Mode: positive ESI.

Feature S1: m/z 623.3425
mz: 81.0704 y: 2
mz: 85.0289 y: 2
mz: 95.0858 y: 2
mz: 99.0446 y: 4
mz: 105.0703 y: 2
mz: 121.1012 y: 2
mz: 141.0186 y: 4 assignment: C6H5O4+
mz: 145.1012 y: 7 assignment: C11H13+
mz: 147.1167 y: 12 assignment: C11H15+
mz: 149.1326 y: 2
mz: 159.1167 y: 9 assignment: C12H15+
mz: 161.1327 y: 7 assignment: C12H17+
mz: 173.1326 y: 9 assignment: C13H17+
mz: 255.2106 y: 100 assignment: C19H27+
mz: 273.2211 y: 27 assignment: C19H29O+
mz: 411.2894 y: 5 assignment: C27H39O3+
mz: 429.3005 y: 4
mz: 447.3104 y: 3
mz: 449.2542 y: 10 assignment: C25H37O7+
What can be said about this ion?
Likely formula C33H50O11 ([M+H]+, ion C33H51O11+). Eluted at 5.4 min.
Possible structures for C33H50O11 [M+H]+ (probability): CC1C2C(CC3C4CCC5CC(OC6OC(C(=O)O)C(O)C(O)C6O)CCC5(C)C4CCC32C)OC12CCC(C(=O)O)CO2 (in silico), p=0.14 | something else, p=0.86

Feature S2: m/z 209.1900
mz: 55.0550 y: 29 assignment: C4H7+
mz: 57.0342 y: 8 assignment: C3H5O+
mz: 57.0708 y: 18 assignment: C4H9+
mz: 67.0550 y: 22 assignment: C5H7+
mz: 69.0706 y: 66 assignment: C5H9+
mz: 71.0497 y: 10 assignment: C4H7O+
mz: 79.0547 y: 10 assignment: C6H7+
mz: 81.0705 y: 39 assignment: C6H9+
mz: 83.0861 y: 39 assignment: C6H11+
mz: 84.9603 y: 10
mz: 85.0655 y: 10 assignment: C5H9O+
mz: 93.0704 y: 25 assignment: C7H9+
mz: 95.0860 y: 50 assignment: C7H11+
mz: 97.0653 y: 11 assignment: C6H9O+
mz: 97.1017 y: 34 assignment: C7H13+
mz: 107.0859 y: 28 assignment: C8H11+
mz: 109.1015 y: 43 assignment: C8H13+
mz: 111.0808 y: 10 assignment: C7H11O+ (loss of C7H14)
mz: 111.1172 y: 21 assignment: C8H15+ (loss of C6H10O)
mz: 117.9596 y: 8
mz: 121.1014 y: 41 assignment: C9H13+ (loss of C5H12O)
mz: 123.1171 y: 14 assignment: C9H15+ (loss of C5H10O)
mz: 125.0958 y: 9 assignment: C8H13O+ (loss of C6H12)
mz: 135.1169 y: 54 assignment: C10H15+ (loss of C4H10O)
mz: 139.1118 y: 8 assignment: C9H15O+ (loss of C5H10)
mz: 149.1325 y: 21 assignment: C11H17+ (loss of C3H8O)
mz: 191.1794 y: 69 assignment: C14H23+ (loss of H2O)
mz: 209.1899 y: 100 assignment: C14H25O+ (precursor)
What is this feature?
The ion is C14H25O+. Eluted at 5.4 min.

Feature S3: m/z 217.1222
mz: 67.0550 y: 20 assignment: C5H7+
mz: 95.0496 y: 37 assignment: C6H7O+
mz: 105.0701 y: 2 assignment: C8H9+
mz: 107.0495 y: 10 assignment: C7H7O+
mz: 123.0807 y: 1
mz: 133.0649 y: 8 assignment: C9H9O+ (loss of C5H8O)
mz: 133.1011 y: 2 assignment: C10H13+ (loss of C4H4O2)
mz: 135.0806 y: 8 assignment: C9H11O+ (loss of C5H6O)
mz: 143.0855 y: 3 assignment: C11H11+ (loss of C3H6O2)
mz: 145.0648 y: 3 assignment: C10H9O+ (loss of C4H8O)
mz: 146.0724 y: 3
mz: 147.0438 y: 3 assignment: C9H7O2+ (loss of C5H10)
mz: 147.0805 y: 16 assignment: C10H11O+ (loss of C4H6O)
mz: 151.9374 y: 1
mz: 152.9390 y: 2
mz: 159.0805 y: 4 assignment: C11H11O+ (loss of C3H6O)
mz: 161.0591 y: 2
mz: 161.0961 y: 49 assignment: C11H13O+ (loss of C3H4O)
mz: 171.0804 y: 9 assignment: C12H11O+ (loss of C2H6O)
mz: 173.0956 y: 2
mz: 174.0676 y: 3
mz: 175.0755 y: 5 assignment: C11H11O2+ (loss of C3H6)
mz: 175.1118 y: 6 assignment: C12H15O+ (loss of C2H2O)
mz: 189.0910 y: 21 assignment: C12H13O2+ (loss of C2H4)
mz: 189.1274 y: 23 assignment: C13H17O+ (loss of CO)
mz: 199.1122 y: 6 assignment: C14H15O+ (loss of H2O)
mz: 202.0987 y: 2
mz: 217.1223 y: 100 assignment: C14H17O2+ (precursor)
Identity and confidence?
The ion is C14H17O2+. Eluted at 5.5 min.

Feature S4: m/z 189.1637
mz: 55.0550 y: 1
mz: 67.0550 y: 3 assignment: C5H7+
mz: 69.0706 y: 1 assignment: C5H9+
mz: 79.0550 y: 4 assignment: C6H7+
mz: 79.0879 y: 1
mz: 80.0095 y: 1
mz: 81.0705 y: 9 assignment: C6H9+
mz: 83.0863 y: 1
mz: 84.0291 y: 1
mz: 91.0548 y: 6 assignment: C7H7+ (loss of C7H14)
mz: 93.0704 y: 9 assignment: C7H9+ (loss of C7H12)
mz: 95.0861 y: 17 assignment: C7H11+ (loss of C7H10)
mz: 96.9282 y: 1
mz: 97.1015 y: 1
mz: 105.0701 y: 7 assignment: C8H9+ (loss of C6H12)
mz: 107.0859 y: 18 assignment: C8H11+ (loss of C6H10)
mz: 109.1015 y: 5 assignment: C8H13+ (loss of C6H8)
mz: 119.0857 y: 9 assignment: C9H11+ (loss of C5H10)
mz: 119.9847 y: 1
mz: 121.1014 y: 8 assignment: C9H13+ (loss of C5H8)
mz: 123.1174 y: 1
mz: 133.1012 y: 22 assignment: C10H13+ (loss of C4H8)
mz: 147.1168 y: 14 assignment: C11H15+ (loss of C3H6)
mz: 161.0958 y: 1
mz: 161.1325 y: 6 assignment: C12H17+ (loss of C2H4)
mz: 189.1638 y: 100 assignment: C14H21+ (precursor)
What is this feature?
The ion is C14H21+. Eluted at 5.5 min.

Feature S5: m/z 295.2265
mz: 57.0343 y: 14 assignment: C3H5O+
mz: 67.0549 y: 26 assignment: C5H7+
mz: 69.0705 y: 19 assignment: C5H9+
mz: 71.0499 y: 37 assignment: C4H7O+
mz: 79.0549 y: 15 assignment: C6H7+
mz: 81.0705 y: 60 assignment: C6H9+
mz: 83.0861 y: 14 assignment: C6H11+
mz: 85.0654 y: 11 assignment: C5H9O+
mz: 93.0703 y: 41 assignment: C7H9+
mz: 95.0860 y: 40 assignment: C7H11+
mz: 97.0652 y: 13 assignment: C6H9O+
mz: 99.0811 y: 12 assignment: C6H11O+
mz: 105.0702 y: 12 assignment: C8H9+
mz: 107.0859 y: 32 assignment: C8H11+
mz: 109.1015 y: 21 assignment: C8H13+
mz: 111.0807 y: 10 assignment: C7H11O+
mz: 119.0855 y: 10 assignment: C9H11+
mz: 121.1014 y: 31 assignment: C9H13+
mz: 123.0804 y: 10 assignment: C8H11O+
mz: 125.0960 y: 11 assignment: C8H13O+
mz: 133.0647 y: 7 assignment: C9H9O+
mz: 133.1014 y: 10 assignment: C10H13+
mz: 135.1169 y: 38 assignment: C10H15+
mz: 147.1165 y: 8 assignment: C11H15+
mz: 149.1327 y: 17 assignment: C11H17+
mz: 259.2047 y: 8
mz: 277.2161 y: 76 assignment: C18H29O2+ (loss of H2O)
mz: 295.2263 y: 100 assignment: C18H31O3+ (precursor)
What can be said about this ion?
The ion is C18H31O3+. Eluted at 5.7 min.

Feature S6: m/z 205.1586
mz: 72.9378 y: 3
mz: 79.0548 y: 2
mz: 81.0704 y: 2
mz: 93.0704 y: 3
mz: 95.0860 y: 3
mz: 107.0495 y: 41 assignment: C7H7O+ (loss of C7H14)
mz: 107.0859 y: 4
mz: 109.1016 y: 2
mz: 113.9640 y: 24
mz: 121.0650 y: 8 assignment: C8H9O+ (loss of C6H12)
mz: 121.1013 y: 4 assignment: C9H13+ (loss of C5H8O)
mz: 131.9743 y: 17
mz: 135.0805 y: 100 assignment: C9H11O+ (loss of C5H10)
mz: 135.1164 y: 5 assignment: C10H15+ (loss of C4H6O)
mz: 149.0961 y: 18 assignment: C10H13O+ (loss of C4H8)
mz: 149.1323 y: 5 assignment: C11H17+ (loss of C3H4O)
mz: 154.9904 y: 3
mz: 163.1117 y: 21 assignment: C11H15O+ (loss of C3H6)
mz: 205.1586 y: 8 assignment: C14H21O+ (precursor)
Identity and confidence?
The ion is C14H21O+. Eluted at 5.8 min.

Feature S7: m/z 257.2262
mz: 67.0549 y: 6 assignment: C5H7+
mz: 69.0705 y: 3 assignment: C5H9+
mz: 79.0546 y: 3 assignment: C6H7+
mz: 81.0705 y: 16 assignment: C6H9+
mz: 83.0861 y: 6 assignment: C6H11+
mz: 91.0547 y: 2 assignment: C7H7+
mz: 93.0703 y: 16 assignment: C7H9+
mz: 95.0860 y: 20 assignment: C7H11+
mz: 105.0704 y: 6 assignment: C8H9+
mz: 107.0858 y: 17 assignment: C8H11+
mz: 109.1015 y: 14 assignment: C8H13+
mz: 119.0858 y: 6 assignment: C9H11+
mz: 121.1015 y: 12 assignment: C9H13+
mz: 123.1168 y: 5 assignment: C9H15+
mz: 133.1011 y: 8 assignment: C10H13+
mz: 135.1168 y: 17 assignment: C10H15+
mz: 145.1009 y: 2 assignment: C11H13+
mz: 147.1168 y: 27 assignment: C11H15+
mz: 149.1325 y: 15 assignment: C11H17+
mz: 159.1166 y: 2 assignment: C12H15+ (loss of C7H14)
mz: 161.1324 y: 25 assignment: C12H17+ (loss of C7H12)
mz: 163.1481 y: 7 assignment: C12H19+ (loss of C7H10)
mz: 173.1322 y: 4 assignment: C13H17+ (loss of C6H12)
mz: 175.1480 y: 20 assignment: C13H19+ (loss of C6H10)
mz: 187.1480 y: 4 assignment: C14H19+ (loss of C5H10)
mz: 201.1636 y: 8 assignment: C15H21+ (loss of C4H8)
mz: 227.1072 y: 4
mz: 257.2263 y: 100 assignment: C19H29+ (precursor)
Which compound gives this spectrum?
The ion is C19H29+. Eluted at 5.8 min.
Possible structures (probability): Androstane-3,17-diol, CC12CCC3C(CCC4CC(O)CCC43C)C1CCC2O as [M+H-2H2O]+, p=0.08 | CC12CCCC1C1CC=C3CC(O)CCC3(C)C1CC2 as [M+H-H2O]+, p=0.08 | CC12CCCC=C1CCC1C2CCC2(C)C(O)CCC12 as [M+H-H2O]+, p=0.08 | something else, p=0.76

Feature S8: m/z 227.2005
mz: 55.0550 y: 9 assignment: C4H7+
mz: 57.0343 y: 2
mz: 57.0705 y: 3 assignment: C4H9+
mz: 67.0549 y: 17 assignment: C5H7+
mz: 69.0706 y: 15 assignment: C5H9+
mz: 71.0498 y: 10 assignment: C4H7O+
mz: 71.0862 y: 2
mz: 79.0548 y: 5 assignment: C6H7+
mz: 81.0705 y: 29 assignment: C6H9+
mz: 83.0861 y: 18 assignment: C6H11+
mz: 85.0653 y: 4 assignment: C5H9O+
mz: 93.0704 y: 14 assignment: C7H9+
mz: 95.0860 y: 58 assignment: C7H11+
mz: 97.1017 y: 10 assignment: C7H13+
mz: 99.0808 y: 3 assignment: C6H11O+
mz: 107.0861 y: 12 assignment: C8H11+
mz: 109.1016 y: 51 assignment: C8H13+
mz: 111.1171 y: 2
mz: 113.0964 y: 4 assignment: C7H13O+
mz: 121.1014 y: 15 assignment: C9H13+
mz: 123.1171 y: 7 assignment: C9H15+
mz: 127.1117 y: 3 assignment: C8H15O+
mz: 135.1170 y: 23
mz: 149.1324 y: 10 assignment: C11H17+ (loss of C3H10O2)
mz: 151.1482 y: 3 assignment: C11H19+ (loss of C3H8O2)
mz: 163.1483 y: 2
mz: 191.1797 y: 10 assignment: C14H23+ (loss of 2 H2O)
mz: 227.2005 y: 100 assignment: C14H27O2+ (precursor)
What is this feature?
Likely formula C14H26O2 ([M+H]+, ion C14H27O2+). Eluted at 5.8 min.
Possible structures for C14H26O2 [M+H]+ (probability): oxacyclopentadecan-8-one, O=C1CCCCCCCOCCCCCC1, p=0.06 | 14-hydroxytetradec-9-en-2-one, CC(=O)CCCCCCC=CCCCCO, p=0.05 | tetradeca-5,9-diene-1,14-diol, OCCCCC=CCCC=CCCCCO, p=0.04 | something else, p=0.85

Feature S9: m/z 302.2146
mz: 55.0186 y: 5 assignment: C3H3O+
mz: 55.0551 y: 16 assignment: C4H7+
mz: 57.0706 y: 12 assignment: C4H9+
mz: 58.9956 y: 8 assignment: C2H3S+
mz: 67.0550 y: 19 assignment: C5H7+
mz: 69.0706 y: 33 assignment: C5H9+
mz: 76.0222 y: 23 assignment: C2H6NS+
mz: 81.0706 y: 32 assignment: C6H9+
mz: 83.0861 y: 27 assignment: C6H11+
mz: 86.9903 y: 13 assignment: C3H3OS+
mz: 87.0268 y: 34 assignment: C4H7S+
mz: 88.0219 y: 6 assignment: C3H6NS+
mz: 88.0397 y: 7 assignment: C3H6NO2+
mz: 95.0861 y: 40 assignment: C7H11+
mz: 97.1017 y: 25 assignment: C7H13+
mz: 101.0424 y: 14 assignment: C5H9S+
mz: 105.0010 y: 7 assignment: C3H5O2S+
mz: 109.1016 y: 22 assignment: C8H13+
mz: 111.1173 y: 8 assignment: C8H15+
mz: 112.1002 y: 8
mz: 115.0580 y: 4 assignment: C6H11S+
mz: 116.0531 y: 10 assignment: C5H10NS+
mz: 123.1169 y: 11 assignment: C9H15+
mz: 198.2217 y: 84 assignment: C13H28N+
mz: 213.1669 y: 8 assignment: C13H25S+ (loss of C3H7NO2)
mz: 256.2096 y: 39 assignment: C15H30NS+ (loss of CH2O2)
mz: 285.1876 y: 36
mz: 302.2148 y: 100 assignment: C16H32NO2S+ (precursor)
Annotation?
Likely formula C16H31NO2S ([M+H]+, ion C16H32NO2S+). Eluted at 5.9 min.
Possible structures for C16H31NO2S [M+H]+ (probability): 2-dodecyl-1,3-thiazolidine-4-carboxylic acid, CCCCCCCCCCCCC1NC(C(=O)O)CS1, p=0.44 | CCCCCCCCCCC(C)C1NC(C(=O)O)CS1 (in silico), p=0.04 | something else, p=0.52

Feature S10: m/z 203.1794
mz: 55.0551 y: 2 assignment: C4H7+
mz: 59.9998 y: 1
mz: 67.0549 y: 4 assignment: C5H7+
mz: 69.0704 y: 3 assignment: C5H9+
mz: 79.0547 y: 3 assignment: C6H7+
mz: 81.0705 y: 11 assignment: C6H9+
mz: 83.0861 y: 3 assignment: C6H11+
mz: 91.0547 y: 4 assignment: C7H7+
mz: 93.0705 y: 8 assignment: C7H9+
mz: 95.0860 y: 15 assignment: C7H11+
mz: 105.0703 y: 6 assignment: C8H9+ (loss of C7H14)
mz: 107.0860 y: 15 assignment: C8H11+ (loss of C7H12)
mz: 109.1016 y: 10 assignment: C8H13+ (loss of C7H10)
mz: 111.9685 y: 3
mz: 119.0860 y: 10 assignment: C9H11+ (loss of C6H12)
mz: 121.1015 y: 30 assignment: C9H13+ (loss of C6H10)
mz: 123.1169 y: 2 assignment: C9H15+ (loss of C6H8)
mz: 125.0967 y: 1
mz: 129.9789 y: 2
mz: 133.1013 y: 15 assignment: C10H13+ (loss of C5H10)
mz: 135.1169 y: 13 assignment: C10H15+ (loss of C5H8)
mz: 145.1016 y: 1 assignment: C11H13+ (loss of C4H10)
mz: 146.9432 y: 1
mz: 147.1169 y: 23 assignment: C11H15+ (loss of C4H8)
mz: 161.1327 y: 9 assignment: C12H17+ (loss of C3H6)
mz: 175.1480 y: 3 assignment: C13H19+ (loss of C2H4)
mz: 185.1334 y: 3
mz: 203.1795 y: 100 assignment: C15H23+ (precursor)
What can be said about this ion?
The ion is C15H23+. Eluted at 5.9 min.

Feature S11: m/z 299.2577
mz: 55.0549 y: 29 assignment: C4H7+
mz: 57.0706 y: 41 assignment: C4H9+
mz: 67.0549 y: 40 assignment: C5H7+
mz: 69.0706 y: 70 assignment: C5H9+
mz: 71.0862 y: 60 assignment: C5H11+
mz: 81.0706 y: 98 assignment: C6H9+
mz: 83.0861 y: 58 assignment: C6H11+
mz: 93.0704 y: 65 assignment: C7H9+
mz: 95.0860 y: 100 assignment: C7H11+
mz: 97.1015 y: 44 assignment: C7H13+
mz: 105.0702 y: 41 assignment: C8H9+
mz: 107.0858 y: 69 assignment: C8H11+
mz: 109.1014 y: 67 assignment: C8H13+
mz: 119.0859 y: 43 assignment: C9H11+
mz: 121.1014 y: 92 assignment: C9H13+
mz: 123.1173 y: 38 assignment: C9H15+
mz: 133.1014 y: 60 assignment: C10H13+
mz: 135.1167 y: 52 assignment: C10H15+
mz: 145.1010 y: 37 assignment: C11H13+
mz: 147.1171 y: 47 assignment: C11H15+
mz: 159.1169 y: 35 assignment: C12H15+
mz: 161.1322 y: 38 assignment: C12H17+
mz: 175.1118 y: 34
mz: 197.1328 y: 27
mz: 217.1954 y: 26 assignment: C16H25+ (loss of C2H10O3)
mz: 253.1942 y: 51
mz: 263.2012 y: 94
mz: 281.1886 y: 62
What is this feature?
The ion is C18H35O3+. Eluted at 6.0 min.

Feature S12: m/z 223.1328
mz: 57.0707 y: 5 assignment: C4H9+
mz: 69.0706 y: 3 assignment: C5H9+
mz: 71.0860 y: 1
mz: 79.0547 y: 1 assignment: C6H7+
mz: 81.0705 y: 3 assignment: C6H9+
mz: 83.0862 y: 1
mz: 85.0654 y: 1 assignment: C5H9O+
mz: 93.0703 y: 2 assignment: C7H9+
mz: 95.0860 y: 2 assignment: C7H11+
mz: 99.0808 y: 2 assignment: C6H11O+
mz: 107.0859 y: 2 assignment: C8H11+
mz: 109.1014 y: 2 assignment: C8H13+
mz: 121.0288 y: 2 assignment: C7H5O2+
mz: 121.1013 y: 2 assignment: C9H13+
mz: 123.0444 y: 4 assignment: C7H7O2+
mz: 135.0441 y: 30 assignment: C8H7O2+ (loss of C5H12O)
mz: 135.1168 y: 1 assignment: C10H15+ (loss of C3H4O3)
mz: 137.0600 y: 2 assignment: C8H9O2+ (loss of C5H10O)
mz: 145.1013 y: 1 assignment: C11H13+ (loss of C2H6O3)
mz: 153.0547 y: 24 assignment: C8H9O3+ (loss of C5H10)
mz: 163.1119 y: 2 assignment: C11H15O+ (loss of C2H4O2)
mz: 167.0703 y: 27 assignment: C9H11O3+ (loss of C4H8)
mz: 176.9811 y: 1
mz: 191.1071 y: 3 assignment: C12H15O2+ (loss of CH4O)
mz: 193.1230 y: 3 assignment: C12H17O2+ (loss of CH2O)
mz: 199.9963 y: 2
mz: 205.1948 y: 2
mz: 223.1329 y: 100 assignment: C13H19O3+ (precursor)
What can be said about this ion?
The ion is C13H19O3+. Eluted at 6.0 min.

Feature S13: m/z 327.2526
mz: 55.0552 y: 8 assignment: C4H7+
mz: 57.0345 y: 7 assignment: C3H5O+
mz: 57.0708 y: 18 assignment: C4H9+
mz: 67.0550 y: 34 assignment: C5H7+
mz: 69.0706 y: 28 assignment: C5H9+
mz: 71.0862 y: 20 assignment: C5H11+
mz: 81.0705 y: 81 assignment: C6H9+
mz: 83.0861 y: 20 assignment: C6H11+
mz: 85.1020 y: 8 assignment: C6H13+
mz: 93.0709 y: 8 assignment: C7H9+
mz: 95.0166 y: 8
mz: 95.0861 y: 100 assignment: C7H11+
mz: 97.1017 y: 15 assignment: C7H13+
mz: 109.1015 y: 56 assignment: C8H13+
mz: 111.1175 y: 12 assignment: C8H15+
mz: 121.1019 y: 10 assignment: C9H13+
mz: 123.1169 y: 24 assignment: C9H15+
mz: 133.1018 y: 6 assignment: C10H13+
mz: 135.1174 y: 7 assignment: C10H15+
mz: 137.1328 y: 15 assignment: C10H17+
mz: 147.1173 y: 6 assignment: C11H15+
mz: 151.1488 y: 7 assignment: C11H19+
mz: 155.1434 y: 6 assignment: C10H19O+
mz: 207.2117 y: 9 assignment: C15H27+
mz: 217.1962 y: 12 assignment: C16H25+
mz: 229.1797 y: 14 assignment: C13H25O3+ (loss of C6H10O)
mz: 235.2060 y: 10 assignment: C16H27O+ (loss of C3H8O3)
mz: 327.2523 y: 49 assignment: C19H35O4+ (precursor)
Annotation?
Likely formula C19H34O4 ([M+H]+, ion C19H35O4+). Eluted at 6.2 min.

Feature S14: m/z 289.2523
mz: 67.0548 y: 5 assignment: C5H7+
mz: 69.0706 y: 8 assignment: C5H9+
mz: 81.0705 y: 14 assignment: C6H9+
mz: 93.0704 y: 8 assignment: C7H9+
mz: 95.0860 y: 19 assignment: C7H11+
mz: 105.0701 y: 7 assignment: C8H9+
mz: 107.0860 y: 14 assignment: C8H11+
mz: 109.1015 y: 16 assignment: C8H13+
mz: 119.0857 y: 9 assignment: C9H11+
mz: 121.1014 y: 12 assignment: C9H13+
mz: 123.1171 y: 16 assignment: C9H15+
mz: 133.1012 y: 7 assignment: C10H13+
mz: 135.1169 y: 13 assignment: C10H15+
mz: 145.1010 y: 4 assignment: C11H13+
mz: 147.1168 y: 12 assignment: C11H15+
mz: 149.1325 y: 21 assignment: C11H17+
mz: 159.1167 y: 8 assignment: C12H15+
mz: 161.1324 y: 6 assignment: C12H17+
mz: 163.1476 y: 6 assignment: C12H19+
mz: 173.1327 y: 8 assignment: C13H17+
mz: 175.1483 y: 7 assignment: C13H19+
mz: 187.1482 y: 8 assignment: C14H19+
mz: 201.1639 y: 4 assignment: C15H21+ (loss of C5H12O)
mz: 203.1792 y: 5 assignment: C15H23+ (loss of C5H10O)
mz: 215.1803 y: 9 assignment: C16H23+ (loss of C4H10O)
mz: 229.1949 y: 5 assignment: C17H25+ (loss of C3H8O)
mz: 271.2419 y: 30 assignment: C20H31+ (loss of H2O)
mz: 289.2521 y: 100 assignment: C20H33O+ (precursor)
What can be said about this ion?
The ion is C20H33O+. Eluted at 6.2 min.

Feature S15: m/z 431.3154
mz: 81.0705 y: 14 assignment: C6H9+
mz: 95.0860 y: 22 assignment: C7H11+
mz: 97.0652 y: 100 assignment: C6H9O+
mz: 97.1016 y: 13 assignment: C7H13+
mz: 107.0861 y: 13 assignment: C8H11+
mz: 109.0654 y: 10 assignment: C7H9O+
mz: 109.1015 y: 23 assignment: C8H13+
mz: 119.0857 y: 11 assignment: C9H11+
mz: 121.0650 y: 14 assignment: C8H9O+
mz: 121.1014 y: 14 assignment: C9H13+
mz: 123.1172 y: 10 assignment: C9H15+
mz: 125.0598 y: 9 assignment: C7H9O2+
mz: 133.1017 y: 14 assignment: C10H13+
mz: 135.1169 y: 9 assignment: C10H15+
mz: 145.1009 y: 10 assignment: C11H13+
mz: 147.1169 y: 12 assignment: C11H15+
mz: 149.0963 y: 12 assignment: C10H13O+
mz: 159.1167 y: 15 assignment: C12H15+
mz: 161.1317 y: 9
mz: 173.1325 y: 10 assignment: C13H17+
mz: 177.1273 y: 48 assignment: C12H17O+
mz: 269.1898 y: 19 assignment: C19H25O+
mz: 297.2217 y: 12 assignment: C21H29O+
mz: 367.3000 y: 23 assignment: C26H39O+ (loss of CH2O2 + H2O)
mz: 377.2839 y: 20 assignment: C27H37O+ (loss of 3 H2O)
mz: 395.2943 y: 80 assignment: C27H39O2+ (loss of 2 H2O)
mz: 413.3050 y: 21 assignment: C27H41O3+ (loss of H2O)
mz: 431.3160 y: 43 assignment: C27H43O4+ (precursor)
What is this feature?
CC(CCCC(C)C1CCC2C3C(O)CC4=CC(=O)CCC4(C)C3CCC12C)C(=O)O; C27H42O4, [M+H]+. No standard was run. Eluted at 6.2 min.
Possible structures for C27H42O4 [M+H]+ (probability): CC(CCCC(C)C1CCC2C3C(O)CC4=CC(=O)CCC4(C)C3CCC12C)C(=O)O, p=0.95 | something else, p=0.05

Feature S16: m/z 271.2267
mz: 55.0550 y: 16 assignment: C4H7+
mz: 57.0707 y: 10 assignment: C4H9+
mz: 67.0549 y: 26 assignment: C5H7+
mz: 69.0706 y: 42 assignment: C5H9+
mz: 71.0498 y: 12 assignment: C4H7O+
mz: 71.0862 y: 5 assignment: C5H11+
mz: 81.0705 y: 57 assignment: C6H9+
mz: 83.0861 y: 49 assignment: C6H11+
mz: 93.0705 y: 9 assignment: C7H9+
mz: 95.0861 y: 100 assignment: C7H11+
mz: 97.1016 y: 31 assignment: C7H13+
mz: 107.0858 y: 8 assignment: C8H11+
mz: 109.1015 y: 61 assignment: C8H13+
mz: 111.1173 y: 17 assignment: C8H15+
mz: 121.1015 y: 13 assignment: C9H13+
mz: 123.1169 y: 27 assignment: C9H15+
mz: 133.1013 y: 7 assignment: C10H13+
mz: 135.1167 y: 28 assignment: C10H15+
mz: 137.1326 y: 10 assignment: C10H17+
mz: 147.1170 y: 8 assignment: C11H15+
mz: 159.1166 y: 5
mz: 161.1323 y: 9
mz: 175.1482 y: 6
mz: 207.2111 y: 12
mz: 215.1789 y: 8
mz: 217.1960 y: 10 assignment: C16H25+ (loss of 3 H2O)
mz: 235.2054 y: 7 assignment: C16H27O+ (loss of 2 H2O)
mz: 271.2253 y: 12 assignment: C16H31O3+ (precursor)
What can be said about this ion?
Level 3: related to FA 18:2;O, with -C2H2 (-26.0157 Da). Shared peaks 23, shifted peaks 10. So [M+H]+ of C16H30O3. Reads as C2H2 fewer. The formula is firmer than the structure. Eluted at 6.3 min.

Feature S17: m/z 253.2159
mz: 55.0551 y: 17 assignment: C4H7+
mz: 57.0707 y: 10 assignment: C4H9+
mz: 67.0549 y: 35 assignment: C5H7+
mz: 69.0706 y: 44 assignment: C5H9+
mz: 71.0498 y: 16 assignment: C4H7O+
mz: 79.0548 y: 9 assignment: C6H7+
mz: 81.0705 y: 67 assignment: C6H9+
mz: 83.0861 y: 38 assignment: C6H11+
mz: 85.0653 y: 5 assignment: C5H9O+
mz: 93.0704 y: 18 assignment: C7H9+
mz: 95.0860 y: 100 assignment: C7H11+
mz: 97.1016 y: 27 assignment: C7H13+
mz: 107.0859 y: 15 assignment: C8H11+
mz: 109.1015 y: 53 assignment: C8H13+
mz: 111.1171 y: 14 assignment: C8H15+
mz: 119.0856 y: 5 assignment: C9H11+
mz: 121.1014 y: 32 assignment: C9H13+
mz: 123.1170 y: 21 assignment: C9H15+
mz: 133.1012 y: 7 assignment: C10H13+
mz: 135.1169 y: 54 assignment: C10H15+
mz: 137.1327 y: 6 assignment: C10H17+
mz: 147.1166 y: 7
mz: 149.1327 y: 6 assignment: C11H17+
mz: 161.1324 y: 9
mz: 207.2113 y: 6
mz: 217.1948 y: 15 assignment: C16H25+ (loss of 2 H2O)
mz: 235.2057 y: 13 assignment: C16H27O+ (loss of H2O)
mz: 253.2162 y: 38 assignment: C16H29O2+ (precursor)
Annotation?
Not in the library, but it fragments like FA 18:2;O offset by -44.0262 = -C2H4O. (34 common, 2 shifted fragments) Likely C16H28O2, observed as [M+H]+. The formula is firmer than the structure. Eluted at 6.3 min.

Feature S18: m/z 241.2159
mz: 55.0551 y: 10 assignment: C4H7+
mz: 57.0343 y: 1
mz: 57.0706 y: 3 assignment: C4H9+
mz: 67.0550 y: 17 assignment: C5H7+
mz: 69.0706 y: 18 assignment: C5H9+
mz: 71.0499 y: 9 assignment: C4H7O+
mz: 71.0863 y: 2 assignment: C5H11+
mz: 79.0550 y: 4 assignment: C6H7+
mz: 81.0705 y: 33 assignment: C6H9+
mz: 83.0861 y: 21 assignment: C6H11+
mz: 85.0656 y: 5 assignment: C5H9O+
mz: 93.0704 y: 8 assignment: C7H9+
mz: 95.0860 y: 32 assignment: C7H11+
mz: 97.1016 y: 12 assignment: C7H13+
mz: 99.0807 y: 3 assignment: C6H11O+
mz: 107.0860 y: 11 assignment: C8H11+
mz: 109.1015 y: 38 assignment: C8H13+
mz: 111.0810 y: 1
mz: 111.1171 y: 2 assignment: C8H15+
mz: 113.0971 y: 1
mz: 121.1014 y: 8 assignment: C9H13+
mz: 123.1170 y: 20 assignment: C9H15+
mz: 135.1169 y: 12
mz: 137.1328 y: 1
mz: 149.1325 y: 12
mz: 163.1483 y: 3 assignment: C12H19+ (loss of C3H10O2)
mz: 205.1953 y: 4 assignment: C15H25+ (loss of 2 H2O)
mz: 241.2161 y: 100 assignment: C15H29O2+ (precursor)
Annotation?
The ion is C15H29O2+. Eluted at 6.3 min.

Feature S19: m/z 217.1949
mz: 55.0549 y: 4 assignment: C4H7+
mz: 57.0706 y: 2
mz: 67.0551 y: 7 assignment: C5H7+
mz: 69.0705 y: 5 assignment: C5H9+
mz: 79.0548 y: 7 assignment: C6H7+
mz: 81.0705 y: 15 assignment: C6H9+
mz: 83.0859 y: 5 assignment: C6H11+
mz: 91.0548 y: 8 assignment: C7H7+
mz: 93.0703 y: 13 assignment: C7H9+
mz: 95.0860 y: 20 assignment: C7H11+
mz: 97.1012 y: 2 assignment: C7H13+
mz: 105.0702 y: 9 assignment: C8H9+
mz: 107.0860 y: 13 assignment: C8H11+
mz: 109.1015 y: 16 assignment: C8H13+
mz: 117.0701 y: 2
mz: 119.0858 y: 10 assignment: C9H11+ (loss of C7H14)
mz: 121.1014 y: 33 assignment: C9H13+ (loss of C7H12)
mz: 123.1171 y: 6 assignment: C9H15+ (loss of C7H10)
mz: 131.0858 y: 2
mz: 133.1013 y: 18 assignment: C10H13+ (loss of C6H12)
mz: 135.1169 y: 54 assignment: C10H15+ (loss of C6H10)
mz: 147.1168 y: 22 assignment: C11H15+ (loss of C5H10)
mz: 149.1324 y: 8 assignment: C11H17+ (loss of C5H8)
mz: 152.9387 y: 6
mz: 161.1326 y: 25 assignment: C12H17+ (loss of C4H8)
mz: 175.1482 y: 8 assignment: C13H19+ (loss of C3H6)
mz: 189.1630 y: 3
mz: 217.1950 y: 100 assignment: C16H25+ (precursor)
Identity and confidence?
The ion is C16H25+. Eluted at 6.3 min.

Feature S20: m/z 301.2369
mz: 55.0549 y: 22 assignment: C4H7+
mz: 57.0707 y: 45 assignment: C4H9+
mz: 67.0549 y: 48 assignment: C5H7+
mz: 69.0706 y: 40 assignment: C5H9+
mz: 71.0861 y: 34 assignment: C5H11+
mz: 81.0704 y: 100 assignment: C6H9+
mz: 83.0861 y: 69 assignment: C6H11+
mz: 85.1018 y: 34 assignment: C6H13+
mz: 93.0702 y: 29 assignment: C7H9+
mz: 95.0860 y: 86 assignment: C7H11+
mz: 97.0653 y: 32 assignment: C6H9O+
mz: 97.1017 y: 46 assignment: C7H13+
mz: 107.0860 y: 37 assignment: C8H11+
mz: 109.1015 y: 74 assignment: C8H13+
mz: 111.0807 y: 20 assignment: C7H11O+
mz: 121.1015 y: 55 assignment: C9H13+
mz: 123.1170 y: 40 assignment: C9H15+
mz: 125.0963 y: 31 assignment: C8H13O+
mz: 135.1169 y: 70 assignment: C10H15+
mz: 139.1117 y: 29 assignment: C9H15O+
mz: 147.1168 y: 24 assignment: C11H15+
mz: 149.1323 y: 43 assignment: C11H17+
mz: 153.1274 y: 24 assignment: C10H17O+
mz: 163.1485 y: 23 assignment: C12H19+
mz: 219.2107 y: 55 assignment: C16H27+ (loss of CH6O4)
mz: 237.2227 y: 39 assignment: C16H29O+ (loss of CH2O2 + H2O)
mz: 265.2162 y: 33 assignment: C17H29O2+ (loss of 2 H2O)
mz: 301.2399 y: 94 assignment: C17H33O4+ (precursor)
Best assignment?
Likely formula C17H32O4 ([M+H]+, ion C17H33O4+). Eluted at 6.3 min.
Possible structures for C17H32O4 [M+H]+ (probability): Heptadecanedioic acid, O=C(O)CCCCCCCCCCCCCCCC(=O)O, p=0.46 | something else, p=0.54

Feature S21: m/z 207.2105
mz: 55.0550 y: 5 assignment: C4H7+
mz: 57.0706 y: 4
mz: 67.0549 y: 25 assignment: C5H7+
mz: 69.0705 y: 13 assignment: C5H9+
mz: 71.0861 y: 3
mz: 79.0549 y: 2
mz: 81.0704 y: 69 assignment: C6H9+
mz: 83.0609 y: 4
mz: 83.0860 y: 5 assignment: C6H11+
mz: 95.0860 y: 100 assignment: C7H11+
mz: 97.1015 y: 3
mz: 109.1015 y: 54 assignment: C8H13+ (loss of C7H14)
mz: 115.9644 y: 26
mz: 123.1170 y: 28 assignment: C9H15+ (loss of C6H12)
mz: 124.0870 y: 3
mz: 133.9747 y: 11
mz: 137.1323 y: 11 assignment: C10H17+ (loss of C5H10)
mz: 148.0873 y: 7
mz: 151.1479 y: 6 assignment: C11H19+ (loss of C4H8)
mz: 156.9897 y: 2
mz: 164.0960 y: 6
mz: 165.1134 y: 17
mz: 165.1637 y: 3
mz: 166.0976 y: 5
mz: 184.0011 y: 3
mz: 207.2108 y: 21 assignment: C15H27+ (precursor)
Identity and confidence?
The ion is C15H27+. Eluted at 6.3 min.

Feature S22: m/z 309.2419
mz: 55.0550 y: 8 assignment: C4H7+
mz: 57.0343 y: 21 assignment: C3H5O+
mz: 67.0549 y: 16 assignment: C5H7+
mz: 69.0706 y: 8 assignment: C5H9+
mz: 71.0498 y: 6 assignment: C4H7O+
mz: 79.0548 y: 6 assignment: C6H7+
mz: 81.0705 y: 45 assignment: C6H9+
mz: 83.0862 y: 13 assignment: C6H11+
mz: 85.0653 y: 16 assignment: C5H9O+
mz: 93.0704 y: 13 assignment: C7H9+
mz: 95.0860 y: 56 assignment: C7H11+
mz: 97.1016 y: 10 assignment: C7H13+
mz: 105.0702 y: 5 assignment: C8H9+
mz: 107.0860 y: 12 assignment: C8H11+
mz: 109.1014 y: 40 assignment: C8H13+
mz: 119.0854 y: 5 assignment: C9H11+
mz: 121.1013 y: 12 assignment: C9H13+
mz: 123.1169 y: 16 assignment: C9H15+
mz: 133.1012 y: 7 assignment: C10H13+
mz: 135.1168 y: 13 assignment: C10H15+
mz: 137.1325 y: 6 assignment: C10H17+
mz: 147.1167 y: 7 assignment: C11H15+
mz: 149.1326 y: 14 assignment: C11H17+
mz: 163.1483 y: 7 assignment: C12H19+
mz: 263.2374 y: 13 assignment: C18H31O+ (loss of CH2O2)
mz: 281.2474 y: 44 assignment: C18H33O2+ (loss of CO)
mz: 291.2313 y: 11
mz: 309.2421 y: 100 assignment: C19H33O3+ (precursor)
Identity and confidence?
The ion is C19H33O3+. Eluted at 6.3 min.

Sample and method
Source: Homo sapiens
Instrument: Q Exactive
Study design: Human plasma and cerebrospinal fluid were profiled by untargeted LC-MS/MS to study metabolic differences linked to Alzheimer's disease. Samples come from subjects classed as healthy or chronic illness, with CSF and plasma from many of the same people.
Run details: clinical group: healthy; extract: methanol-water (4:1); method: C18 reverse phase, positive mode, Q Exactive; material: blood plasma
Study: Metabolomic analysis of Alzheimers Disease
